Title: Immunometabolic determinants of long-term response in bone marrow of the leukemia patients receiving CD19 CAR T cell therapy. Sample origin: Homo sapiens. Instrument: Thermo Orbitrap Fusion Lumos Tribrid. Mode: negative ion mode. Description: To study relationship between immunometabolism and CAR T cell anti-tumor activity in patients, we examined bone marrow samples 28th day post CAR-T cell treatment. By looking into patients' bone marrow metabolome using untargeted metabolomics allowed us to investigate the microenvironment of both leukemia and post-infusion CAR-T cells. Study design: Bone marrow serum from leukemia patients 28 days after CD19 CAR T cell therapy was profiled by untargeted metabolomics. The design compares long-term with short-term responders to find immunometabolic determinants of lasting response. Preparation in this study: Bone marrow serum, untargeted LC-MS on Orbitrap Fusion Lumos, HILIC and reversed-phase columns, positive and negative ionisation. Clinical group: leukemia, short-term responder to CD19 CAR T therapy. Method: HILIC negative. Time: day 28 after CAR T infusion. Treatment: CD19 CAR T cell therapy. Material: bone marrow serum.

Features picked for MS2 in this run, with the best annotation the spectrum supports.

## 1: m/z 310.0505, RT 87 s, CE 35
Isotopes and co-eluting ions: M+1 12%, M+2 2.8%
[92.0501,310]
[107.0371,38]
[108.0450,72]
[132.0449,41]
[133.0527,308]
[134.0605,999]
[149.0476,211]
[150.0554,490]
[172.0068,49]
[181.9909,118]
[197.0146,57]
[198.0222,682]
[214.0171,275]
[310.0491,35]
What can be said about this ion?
Ion C12H12N3O5S-, likely [M-H]- of C12H13N3O5S; structure open. Likely class: Benzene and substituted derivatives.
Fragment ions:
- m/z 92.0501 C6H6N-
- m/z 108.0450 C6H6NO-
- m/z 132.0449 C8H6NO- (loss of C4H6N2O4S)
- m/z 133.0527 C8H7NO-•
- m/z 134.0605 C8H8NO- (loss of C4H4N2O4S)
- m/z 149.0476 C8H7NO2-•
- m/z 150.0554 C8H8NO2- (loss of C4H4N2O3S)
- m/z 172.0068 C6H6NO3S- (loss of C6H6N2O2)
- m/z 181.9909 C7H4NO3S- (loss of C5H8N2O2)
- m/z 198.0222 C8H8NO3S- (loss of C4H4N2O2)
- m/z 214.0171 C8H8NO4S- (loss of C4H4N2O)
- m/z 310.0491 precursor
Ranked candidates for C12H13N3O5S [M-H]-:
- N4-acetyl-5-hydroxysulfamethoxazole*, CC(=O)Nc1ccc(S(=O)(=O)Nc2cc(CO)on2)cc1: 0.30
- COc1cc(NS(=O)(=O)c2ccc(NC(C)=O)cc2)no1 (in silico): 0.03
- none of these: 0.67

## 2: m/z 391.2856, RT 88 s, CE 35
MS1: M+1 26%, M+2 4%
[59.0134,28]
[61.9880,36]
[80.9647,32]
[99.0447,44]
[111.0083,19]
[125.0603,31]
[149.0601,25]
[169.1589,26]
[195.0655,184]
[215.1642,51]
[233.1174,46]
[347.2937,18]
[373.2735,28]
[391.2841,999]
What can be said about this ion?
Ion formula C24H39O4-; adduct and structure open.
Fragment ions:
- m/z 59.0134 C2H3O2-
- m/z 99.0447 C5H7O2-
- m/z 111.0083 C5H3O3-
- m/z 125.0603 C7H9O2-
- m/z 149.0601 C9H9O2-
- m/z 169.1589 C11H21O-
- m/z 195.0655 C10H11O4- (loss of C14H28)
- m/z 215.1642 C12H23O3- (loss of C12H16O)
- m/z 233.1174 C14H17O3- (loss of C10H22O)
- m/z 347.2937 C23H39O2- (loss of CO2)
- m/z 373.2735 C24H37O3- (loss of H2O)
- m/z 391.2841 precursor

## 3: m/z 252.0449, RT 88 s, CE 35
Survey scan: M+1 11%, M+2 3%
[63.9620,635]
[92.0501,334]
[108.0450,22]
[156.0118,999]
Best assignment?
Ion C10H10N3O3S-, likely [M-H]- of C10H11N3O3S; structure open. Likely class: Benzene and substituted derivatives.
Fragment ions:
- m/z 92.0501 C6H6N- (loss of C4H4N2O3S)
- m/z 156.0118 C6H6NO2S- (loss of C4H4N2O)

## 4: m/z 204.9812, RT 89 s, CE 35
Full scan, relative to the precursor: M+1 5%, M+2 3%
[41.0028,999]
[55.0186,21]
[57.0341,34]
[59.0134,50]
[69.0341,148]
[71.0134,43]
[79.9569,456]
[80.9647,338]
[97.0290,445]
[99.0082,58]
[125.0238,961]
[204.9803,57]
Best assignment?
Ion C6H5O6S-, likely [M-H]- of C6H6O6S; structure open.
Fragment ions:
- m/z 41.0028 C2HO- (loss of C4H4O5S)
- m/z 59.0134 C2H3O2- (loss of C4H2O4S)
- m/z 69.0341 C4H5O- (loss of C2O5S)
- m/z 71.0134 C3H3O2- (loss of C3H2O4S)
- m/z 80.9647 HO3S- (loss of C6H4O3)
- m/z 97.0290 C5H5O2- (loss of CO4S)
- m/z 99.0082 C4H3O3- (loss of C2H2O3S)
- m/z 125.0238 C6H5O3- (loss of SO3)
- m/z 204.9803 precursor

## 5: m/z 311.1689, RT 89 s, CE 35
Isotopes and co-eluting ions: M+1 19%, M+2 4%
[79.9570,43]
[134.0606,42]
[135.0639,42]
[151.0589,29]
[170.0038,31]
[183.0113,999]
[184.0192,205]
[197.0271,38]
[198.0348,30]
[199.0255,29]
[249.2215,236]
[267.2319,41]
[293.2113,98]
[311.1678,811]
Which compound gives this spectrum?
Ion C17H27O3S-, likely [M-H]- of C17H28O3S; structure open. Likely class: Benzene and substituted derivatives.
Fragment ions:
- m/z 183.0113 C8H7O3S- (loss of C9H20)
- m/z 184.0192 C8H8O3S-•
- m/z 311.1678 precursor
Ranked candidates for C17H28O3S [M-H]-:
- 4-undecan-3-ylbenzenesulfonic acid, CCCCCCCCC(CC)c1ccc(S(=O)(=O)O)cc1: 0.13
- 4-undecan-6-ylbenzenesulfonic acid, CCCCCC(CCCCC)c1ccc(S(=O)(=O)O)cc1: 0.11
- C11-LAS, CCCCCCC(CCCC)c1ccc(S(=O)(=O)O)cc1: 0.07
- 4-undecan-2-ylbenzenesulfonic acid, CCCCCCCCCC(C)c1ccc(S(=O)(=O)O)cc1: 0.07
- none of these: 0.62

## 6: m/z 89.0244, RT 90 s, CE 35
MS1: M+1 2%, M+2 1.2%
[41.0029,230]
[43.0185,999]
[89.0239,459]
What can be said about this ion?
Ion formula C3H5O3-; adduct and structure open.
Fragment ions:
- m/z 41.0029 C2HO- (loss of CH4O2)
- m/z 43.0185 C2H3O- (loss of CH2O2)
- m/z 89.0239 precursor

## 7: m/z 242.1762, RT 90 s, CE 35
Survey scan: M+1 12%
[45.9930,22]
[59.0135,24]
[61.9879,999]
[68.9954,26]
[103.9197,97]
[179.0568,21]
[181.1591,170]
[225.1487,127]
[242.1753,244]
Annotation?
Ion formula C13H24NO3-; adduct and structure open.
Fragment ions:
- m/z 181.1591 C12H21O- (loss of CH3NO2)
- m/z 225.1487 C13H21O3- (loss of NH3)
- m/z 242.1753 precursor

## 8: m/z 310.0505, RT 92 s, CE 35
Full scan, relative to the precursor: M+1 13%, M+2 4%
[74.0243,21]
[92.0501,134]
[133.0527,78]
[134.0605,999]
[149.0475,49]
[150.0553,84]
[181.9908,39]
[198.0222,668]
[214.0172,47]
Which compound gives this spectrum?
Ion C12H12N3O5S-, likely [M-H]- of C12H13N3O5S; structure open. Likely class: Benzene and substituted derivatives.
Fragment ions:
- m/z 92.0501 C6H6N-
- m/z 134.0605 C8H8NO- (loss of C4H4N2O4S)
- m/z 150.0553 C8H8NO2- (loss of C4H4N2O3S)
- m/z 198.0222 C8H8NO3S- (loss of C4H4N2O2)
- m/z 214.0172 C8H8NO4S- (loss of C4H4N2O)
Ranked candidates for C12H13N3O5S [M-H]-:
- N4-acetyl-5-hydroxysulfamethoxazole*, CC(=O)Nc1ccc(S(=O)(=O)Nc2cc(CO)on2)cc1: 0.32
- COc1cc(NS(=O)(=O)c2ccc(NC(C)=O)cc2)no1 (in silico): 0.03
- none of these: 0.65
